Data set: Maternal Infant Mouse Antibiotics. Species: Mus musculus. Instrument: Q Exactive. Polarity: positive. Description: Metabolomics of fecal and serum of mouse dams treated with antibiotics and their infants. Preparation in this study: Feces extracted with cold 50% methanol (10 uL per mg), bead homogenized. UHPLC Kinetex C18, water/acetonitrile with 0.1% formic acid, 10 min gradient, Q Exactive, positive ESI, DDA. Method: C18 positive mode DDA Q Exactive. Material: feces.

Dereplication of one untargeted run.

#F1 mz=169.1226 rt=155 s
strong (>30%): 109.1013 [C8H13+ (loss of C2H4O2)] 111.0806 [C7H11O+ (loss of C3H6O)] 127.1119 [C8H15O+ (loss of C2H2O)]
medium (5-30%): 58.0657 72.0812 81.0701 [C6H9+ (loss of C4H8O2)] 93.0700 [C7H9+ (loss of C3H8O2)] 107.0857 [C8H11+ (loss of C2H6O2)] 109.0649 [C7H9O+ (loss of C3H8O)] 111.0442 [C6H7O2+ (loss of C4H10)] 112.0840 123.0805 [C8H11O+ (loss of C2H6O)] 125.0963 [C8H13O+ (loss of C2H4O)] 128.1152 169.1225 [precursor]
weak (<5%): 57.0704 67.0547 69.0703 [C5H9+] 83.0857 88.9527 110.1045 127.0754 128.0194 142.1228 146.0300 151.1121
What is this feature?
Ion formula C10H17O2+; adduct and structure open. Confidence 1.00.

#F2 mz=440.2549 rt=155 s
strong (>30%): 72.0811 [C4H10N+] 147.0442 [C9H7O2+] 206.1178 [C12H16NO2+] 294.2178 [C16H28N3O2+]
medium (5-30%): 107.0492 148.0475 205.1338 [C12H17N2O+] 207.1212 218.1178 223.1444 [C12H19N2O2+] 277.1913 [C16H25N2O2+] 295.2214 440.2547 [precursor]
weak (<5%): 149.0599 [C9H9O2+] 276.2073 [C16H26N3O+] 278.1949
Which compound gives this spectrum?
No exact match. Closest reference: Dicoumaroyl Spermidine, O=C(C=Cc1ccc(O)cc1)NCCCCNCCCNC(=O)C=Cc1ccc(O)cc1 ([M+H]+ 438.2387), shifted by +2.0157 (+H2). (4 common, 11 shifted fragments) Ion C25H34N3O4+, neutral C25H33N3O4. Most simply two more hydrogens (a reduced form), position undetermined. The formula is firmer than the structure.

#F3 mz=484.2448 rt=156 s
strong (>30%): 72.0811 [C4H10N+] 163.0391 [C9H7O3+] 177.0548 [C10H9O3+] 234.1128 [C13H16NO3+] 322.2129 [C17H28N3O3+]
medium (5-30%): 86.0967 [C5H12N+] 145.0286 [C9H5O2+] 178.0581 220.0971 [C12H14NO3+] 235.1162 251.1394 [C13H19N2O3+] 291.1706 [C16H23N2O3+] 305.1863 [C17H25N2O3+] 308.1971 [C16H26N3O3+] 323.2163 484.2449 [precursor]
weak (<5%): 70.0655 129.1389 [C7H17N2+] 155.1181 [C8H15N2O+] 226.0866 233.1285 [C13H17N2O2+] 304.2022 [C17H26N3O2+] 306.1901 309.2004
Annotation?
Ion formula C26H34N3O6+; adduct and structure open. Confidence 1.00.

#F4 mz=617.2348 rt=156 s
strong (>30%): 177.0548 [C10H9O3+]
medium (5-30%): 145.0286 [C9H5O2+] 178.0581 265.1549 [C14H21N2O3+]
Best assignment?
Ion formula C30H37N2O12+; adduct and structure open. Confidence 0.99.

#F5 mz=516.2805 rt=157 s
strong (>30%): 70.0655 86.0966 116.0709 141.0184 [C6H5O4+] 146.0813 229.1548 259.1655 269.1903 [C19H25O+] 287.1605 287.2010 [C19H27O2+]
medium (5-30%): 72.0811 81.0701 [C6H9+] 84.0811 85.0285 [C4H5O2+] 100.0758 107.0856 [C8H11+] 117.0742 126.0220 130.0501 133.1014 [C10H13+] 143.0857 [C11H11+] 145.1014 [C11H13+] 147.0443 [C9H7O2+] 147.0849 147.1171 [C11H15+] 159.0292 [C6H7O5+] 177.0548 [C10H9O3+] 204.1020 [C12H14NO2+] 241.1953 [C18H25+] 251.1796 [C19H23+] 259.2064 [C18H27O+] 260.1689 270.1936 288.1641 288.2045 305.2118 [C19H29O3+]
What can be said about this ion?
Ion formula C25H42NO10+; adduct and structure open. Confidence 0.95.

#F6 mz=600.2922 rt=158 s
strong (>30%): 147.0442 [C9H7O2+] 150.0915 [C9H12NO+] 180.1021 [C10H14NO2+] 204.1022 [C12H14NO2+]
medium (5-30%): 70.0655 [C4H8N+] 72.0811 [C4H10N+] 84.0810 [C5H10N+] 111.0442 [C6H7O2+] 148.0476 198.1126 [C10H16NO3+] 205.1056 216.1233 [C10H18NO4+] 234.1338 [C10H20NO5+] 273.1600 [C16H21N2O2+] 275.1757 [C16H23N2O2+] 292.2022 [C16H26N3O2+] 370.2129 [C21H28N3O3+] 400.2233 [C22H30N3O4+]
weak (<5%): 81.0337 [C5H5O+] 110.0966 119.0493 [C8H7O+] 151.0948 181.1054 203.1180 [C12H15N2O+] 382.2130 [C22H28N3O3+] 438.2399 516.2497 [C30H34N3O5+ (loss of CH8O4)]
Best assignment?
Likely formula C31H41N3O9 ([M+H]+, ion C31H42N3O9+). Confidence 0.94.
Structure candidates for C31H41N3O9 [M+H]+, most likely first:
- O=C(C=Cc1ccc(O)cc1)NCCCN(CCCCNCC(=O)C(O)C(O)C(O)CO)C(=O)C=Cc1ccc(O)cc1 (in silico) 0.14
- not listed 0.86

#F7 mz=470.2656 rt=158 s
strong (>30%): 72.0811 [C4H10N+] 177.0548 [C10H9O3+] 206.1178 [C12H16NO2+] 294.2180 [C16H28N3O2+]
medium (5-30%): 70.0655 [C4H8N+] 86.0966 [C5H12N+] 107.0493 [C7H7O+] 137.0599 [C8H9O2+] 145.0286 [C9H5O2+] 147.0443 [C9H7O2+] 178.0582 204.1021 [C12H14NO2+] 207.1211 223.1443 [C12H19N2O2+] 236.1282 [C13H18NO3+] 277.1914 [C16H25N2O2+] 307.2021 [C17H27N2O3+] 324.2284 [C17H30N3O3+] 470.2653 [precursor]
weak (<5%): 116.0707 146.0318 148.0477 149.0599 205.1336 229.1545 237.1316 248.1285 [C14H18NO3+] 295.2214
What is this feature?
Likely formula C26H35N3O5 ([M+H]+, ion C26H36N3O5+). Class: Cinnamic acids and derivatives. Confidence 0.97.

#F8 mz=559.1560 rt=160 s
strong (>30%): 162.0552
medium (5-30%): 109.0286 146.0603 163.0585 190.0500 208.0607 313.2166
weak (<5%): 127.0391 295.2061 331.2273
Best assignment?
No annotation.

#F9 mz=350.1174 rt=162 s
strong (>30%): 160.0429 [C6H10NO2S+]
medium (5-30%): 114.0374 [C5H8NS+] 130.0654 [C9H8N+] 161.0464 191.0817 [C10H11N2O2+]
Annotation?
Likely formula C16H19N3O4S ([M+H]+, ion C16H20N3O4S+). Confidence 0.99.
Structure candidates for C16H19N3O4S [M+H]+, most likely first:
- Ampicillin, CC1(C)SC2C(NC(=O)C(N)c3ccccc3)C(=O)N2C1C(=O)O 0.30
- CC1(C)SC(C2NC(=O)C(c3ccccc3)NC2=O)NC1C(=O)O 0.13
- not listed 0.57

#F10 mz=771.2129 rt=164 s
strong (>30%): 175.0392 [C10H7O3+] 207.0655 [C11H11O4+]
medium (5-30%): 119.0493 [C8H7O+] 147.0443 [C9H7O2+] 208.0688 283.0605 [C16H11O5+]
weak (<5%): 116.0708 176.0426 263.1394
Identity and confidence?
Ion formula C37H39O18+; adduct and structure open. Class: Flavonoids. Confidence 0.99.

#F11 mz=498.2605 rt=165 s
strong (>30%): 177.0548 [C10H9O3+ feruloyl acylium] 234.1128 [C13H16NO3+] 322.2130 [C17H28N3O3+]
medium (5-30%): 72.0811 145.0286 [C9H5O2+] 178.0582 233.1288 235.1163 251.1393 304.2024 305.1864 [C17H25N2O3+] 323.2162 498.2605 [precursor]
weak (<5%): 248.1286
What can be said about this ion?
[M+H]+, C27H35N3O6, COc1cc(C=CC(=O)NCCCCNCCCNC(=O)C=Cc2ccc(O)c(OC)c2)ccc1O, Di-feruloyl-spermidine [level 2]. (Benzenoids / Phenols)

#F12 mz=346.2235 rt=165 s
strong (>30%): 85.0286 [C4H5O2+] 139.1120 [C9H15O+] 241.1438 [C13H21O4+] 346.2253 [precursor]
medium (5-30%): 60.0813 [C3H10N+] 69.0703 [C5H9+] 81.0702 [C6H9+] 84.0810 [C5H10N+] 86.0319 93.0701 [C7H9+] 95.0855 [C7H11+] 97.1014 [C7H13+] 107.0857 [C8H11+] 121.0649 [C8H9O+] 121.1015 [C9H13+] 126.0221 129.1024 130.0500 [C5H8NO3+] 130.0654 [C9H8N+] 144.0810 [C10H10N+] 144.1024 [C7H14NO2+] 149.0598 [C9H9O2+] 149.0964 [C10H13O+] 157.1226 [C9H17O2+] 162.0222 179.1069 [C11H15O2+] 185.1174 [C10H17O3+] 203.1281 [C10H19O4+] 241.1335 242.1217 242.1472 287.1492 [C14H23O6+ (loss of C3H9N)] 288.1267
weak (<5%): 167.1068 [C10H15O2+] 221.1539 [C14H21O2+] 259.1804
Identity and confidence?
Fragments are those of a acylcarnitine. Mass fits CAR 10:1;O2, C17H31NO6, as [M+H]+.

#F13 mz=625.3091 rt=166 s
strong (>30%): 116.0708 [C5H10NO2+] 120.0810 [C8H10N+] 251.1394 [C13H19N2O3+] 263.1394 [C14H19N2O3+] 281.1499 [C14H21N2O4+] 299.1606 [C14H23N2O5+]
medium (5-30%): 70.0655 [C4H8N+] 86.0966 [C5H12N+] 117.0740 121.0843 138.0917 [C8H12NO+] 155.1181 [C8H15N2O+] 173.1286 [C8H17N2O2+] 186.0766 [C8H12NO4+] 204.0869 [C8H14NO5+] 212.1284 [C11H18NO3+] 222.0975 [C8H16NO6+] 252.1432 264.1431 279.1345 [C14H19N2O4+] 282.1534 309.1450 [C15H21N2O5+] 317.1711 [C14H25N2O6+] 327.1555 [C15H23N2O6+] 345.1658 [C15H25N2O7+] 426.2021
weak (<5%): 138.0552 168.0658 [C8H10NO3+] 177.0548 [C10H9O3+] 197.1284 233.1287 239.1391 280.1378 300.1638 310.1481 456.2126
Which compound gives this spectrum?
Likely formula C29H44N4O11 ([M+H]+, ion C29H45N4O11+). Confidence 0.94.
Structure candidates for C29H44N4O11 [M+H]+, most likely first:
- CCC(C)C(NC(=O)C(CO)NCC(=O)C(O)C(O)C(O)CO)C(=O)NC(Cc1ccccc1)C(=O)N1CCCC1C(=O)O (in silico) 0.07
- CC(C)CC(NC(=O)C(CO)NCC(=O)C(O)C(O)C(O)CO)C(=O)NC(Cc1ccccc1)C(=O)N1CCCC1C(=O)O (in silico) 0.05
- not listed 0.88

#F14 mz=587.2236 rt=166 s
strong (>30%): 147.0443 [C9H7O2+] 177.0549 [C10H9O3+]
medium (5-30%): 145.0286 [C9H5O2+] 178.0582 235.1445 [C13H19N2O2+] 265.1550 [C14H21N2O3+]
weak (<5%): 86.0966 [C5H12N+] 218.1029 441.1875
Best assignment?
Likely formula C29H34N2O11 ([M+H]+, ion C29H35N2O11+). Confidence 0.94.

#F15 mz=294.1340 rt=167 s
strong (>30%): 69.0339 [C4H5O+] 87.0442 [C4H7O2+] 177.0548 [C10H9O3+]
medium (5-30%): 67.0546 [C5H7+] 81.0701 [C6H9+] 91.8923 93.0701 [C7H9+] 95.0492 [C6H7O+] 105.0547 [C4H9O3+] 105.0702 [C8H9+] 109.1013 [C8H13+] 116.0707 [C5H10NO2+] 121.0650 [C8H9O+] 123.0806 [C8H11O+] 126.0223 133.1013 [C10H13+] 145.0288 [C9H5O2+] 145.1012 [C11H13+] 151.1120 [C10H15O+] 152.1072 [C9H14NO+] 155.0705 [C8H11O3+] 173.0810 [C8H13O4+] 178.0583 191.0914 [C8H15O5+] 277.1440
weak (<5%): 69.0703 [C5H9+] 70.0655 [C4H8N+] 83.0857 [C6H11+] 101.0599 [C5H9O2+] 103.8468 107.0856 [C8H11+] 119.0857 [C9H11+] 121.1013 [C9H13+] 123.1172 [C9H15+] 125.0963 [C8H13O+] 274.1599
Which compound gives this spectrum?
Ion formula C15H20NO5+; adduct and structure open. Confidence 0.98.

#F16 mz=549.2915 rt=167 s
strong (>30%): 100.0758 [C5H10NO+] 116.0708 [C5H10NO2+] 120.0809 [C8H10N+] 146.0814 [C6H12NO3+] 259.1656 [C12H23N2O4+] 263.1393 [C14H19N2O3+]
medium (5-30%): 70.0655 [C4H8N+] 86.0966 [C5H12N+] 147.0846 260.1692 264.1429 287.1605 [C13H23N2O5+]
weak (<5%): 117.0740 173.0923 288.1641
Which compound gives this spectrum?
Ion formula C27H41N4O8+; adduct and structure open. Class: Carboxylic acids and derivatives. Confidence 0.98.

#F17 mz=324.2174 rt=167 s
strong (>30%): 86.0966 [C5H12N+] 105.0700 [C8H9+] 132.1021 [C6H14NO2+] 133.1014 [C10H13+] 147.1171 [C11H15+] 151.1120 [C10H15O+]
medium (5-30%): 67.0547 [C5H7+] 69.0703 [C5H9+] 79.0545 [C6H7+] 81.0702 [C6H9+] 83.0494 [C5H7O+] 87.0999 91.0543 [C7H7+] 93.0700 [C7H9+] 95.0492 [C6H7O+] 95.0856 [C7H11+] 107.0858 [C8H11+] 109.0649 [C7H9O+] 119.0857 [C9H11+] 121.1015 [C9H13+] 123.1169 [C9H15+] 128.1073 [C7H14NO+] 129.0701 [C10H9+] 131.0857 [C10H11+] 134.1047 149.0964 [C10H13O+] 151.0756 [C9H11O2+] 175.1120 [C12H15O+] 193.1224 [C12H17O2+] 228.0482 260.2014 [C17H26NO+ (loss of CH2O2 + H2O)] 278.2119 [C17H28NO2+ (loss of CH2O2)] 306.2072 [C18H28NO3+ (loss of H2O)] 324.2160 [precursor]
weak (<5%): 109.1013 [C8H13+] 157.1014 [C12H13+]
What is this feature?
Ion formula C18H30NO4+; adduct and structure open. Class: Carboxylic acids and derivatives. Confidence 1.00.

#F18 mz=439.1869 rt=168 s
strong (>30%): 72.0812 [C4H10N+] 137.0600 [C8H9O2+] 147.0443 [C9H7O2+] 177.0548 [C10H9O3+] 201.0547 [C12H9O3+] 204.1022 [C12H14NO2+] 265.1550 [C14H21N2O3+] 292.2022 422.1603 [C24H24NO6+ (loss of NH3)] 439.1866 [precursor]
medium (5-30%): 70.0655 [C4H8N+] 81.0701 [C6H9+] 86.0965 [C5H12N+] 104.1071 [C5H14NO+] 109.0650 [C7H9O+] 116.0707 [C5H10NO2+] 119.0493 [C8H7O+] 145.0287 [C9H5O2+] 148.0475 202.0581 203.1179 [C12H15N2O+] 205.1054 221.1284 [C12H17N2O2+] 244.0610 [C13H10NO4+] 256.0607 [C14H10NO4+] 265.0864 [C17H13O3+] 269.1902 274.1923 275.1756 [C16H23N2O2+] 276.1790 291.0650 [C18H11O4+] 293.2056 298.1077 [C17H16NO4+] 323.0919 [C19H15O5+] 324.0956 423.1635
Annotation?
Tentative composition C24H27N2O6+. Confidence 0.70.
